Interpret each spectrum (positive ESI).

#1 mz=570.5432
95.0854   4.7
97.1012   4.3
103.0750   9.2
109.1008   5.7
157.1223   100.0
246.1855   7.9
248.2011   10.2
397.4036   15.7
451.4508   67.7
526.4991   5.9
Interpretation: C35H72NO4+; most likely C35H68O4 as [M+NH4]+. No structure assigned. Estimated probability 0.71. Retention time: 3974 s.
Peaks: m/z 95.0854 C7H11+; m/z 97.1012 C7H13+; m/z 103.0750 C5H11O2+; m/z 109.1008 C8H13+; m/z 157.1223 C9H17O2+; m/z 248.2011 C16H26NO+; m/z 397.4036 C26H53O2+ (loss of C9H19NO2); m/z 451.4508 C30H59O2+ (loss of C5H13NO2)

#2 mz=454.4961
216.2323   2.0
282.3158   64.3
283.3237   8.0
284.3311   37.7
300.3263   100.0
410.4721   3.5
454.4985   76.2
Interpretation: C30H64NO+; most likely C30H64NO as [M]+. No structure assigned. Estimated probability 0.78. Retention time: 4131 s.
Peaks: m/z 282.3158 C19H40N+ (loss of C11H24O); m/z 284.3311 C19H42N+ (loss of C11H22O); m/z 300.3263 C19H42NO+ (loss of C11H22); m/z 454.4985 C30H64NO+ (precursor)

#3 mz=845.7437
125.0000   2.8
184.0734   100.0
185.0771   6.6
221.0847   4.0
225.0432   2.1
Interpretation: Lipid: SM 44:0;O2 (C49H101N2O6P, [M+H]+). Retention time: 3989 s.
Peaks: m/z 184.0734 C5H15NO4P+

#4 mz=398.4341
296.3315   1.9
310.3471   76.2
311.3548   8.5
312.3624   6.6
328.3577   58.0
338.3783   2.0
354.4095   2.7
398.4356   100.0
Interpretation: Composition C26H56NO+; not identified further. Estimated probability 0.99. Retention time: 3979 s.
Peaks: m/z 310.3471 C21H44N+ (loss of C5H12O); m/z 312.3624 C21H46N+ (loss of C5H10O); m/z 328.3577 C21H46NO+ (loss of C5H10); m/z 398.4356 C26H56NO+ (precursor)

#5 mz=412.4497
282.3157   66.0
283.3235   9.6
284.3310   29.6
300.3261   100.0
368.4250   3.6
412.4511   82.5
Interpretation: C27H58NO+; most likely C27H58NO as [M]+. No structure assigned. Estimated probability 0.92. Retention time: 4010 s.
Peaks: m/z 282.3157 C19H40N+ (loss of C8H18O); m/z 284.3310 C19H42N+ (loss of C8H16O); m/z 300.3261 C19H42NO+ (loss of C8H16); m/z 412.4511 C27H58NO+ (precursor)

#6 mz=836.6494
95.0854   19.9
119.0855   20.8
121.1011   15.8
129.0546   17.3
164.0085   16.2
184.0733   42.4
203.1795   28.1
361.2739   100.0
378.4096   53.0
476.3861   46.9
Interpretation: Composition C49H91NO7P+; not identified further. Class: Glycerophospholipids. Estimated probability 0.98. Retention time: 3925 s.
Peaks: m/z 95.0854 C7H11+; m/z 119.0855 C9H11+; m/z 121.1011 C9H13+; m/z 129.0546 C6H9O3+; m/z 184.0733 C5H15NO4P+; m/z 203.1795 C15H23+; m/z 361.2739 C23H37O3+; m/z 378.4096 C26H52N+; m/z 476.3861 C26H55NO4P+

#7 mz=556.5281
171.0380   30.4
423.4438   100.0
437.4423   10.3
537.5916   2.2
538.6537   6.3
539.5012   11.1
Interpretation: Composition C34H70NO4+; not identified further. Estimated probability 0.91. Retention time: 3910 s.

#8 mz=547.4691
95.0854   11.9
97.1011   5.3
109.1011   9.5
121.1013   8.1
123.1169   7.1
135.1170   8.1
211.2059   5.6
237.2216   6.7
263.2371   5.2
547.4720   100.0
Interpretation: C35H63O4+; most likely C35H64O5 as [M+H-H2O]+. No structure assigned. Estimated probability 0.92. Retention time: 4192 s.
Peaks: m/z 95.0854 C7H11+; m/z 97.1011 C7H13+; m/z 109.1011 C8H13+; m/z 121.1013 C9H13+; m/z 123.1169 C9H15+; m/z 135.1170 C10H15+; m/z 211.2059 C14H27O+; m/z 237.2216 C16H29O+; m/z 263.2371 C18H31O+; m/z 547.4720 C35H63O4+ (precursor)

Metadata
Species: Homo sapiens
Instrument: LTQ Orbitrap Velos
Preparation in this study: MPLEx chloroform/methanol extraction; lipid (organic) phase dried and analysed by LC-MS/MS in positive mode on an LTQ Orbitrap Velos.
Method: lipidomics, positive mode
Treatment: MERS-CoV delta35 mutant infection
Material: Calu-3 2B4 cells
Time: 18 hours
Project: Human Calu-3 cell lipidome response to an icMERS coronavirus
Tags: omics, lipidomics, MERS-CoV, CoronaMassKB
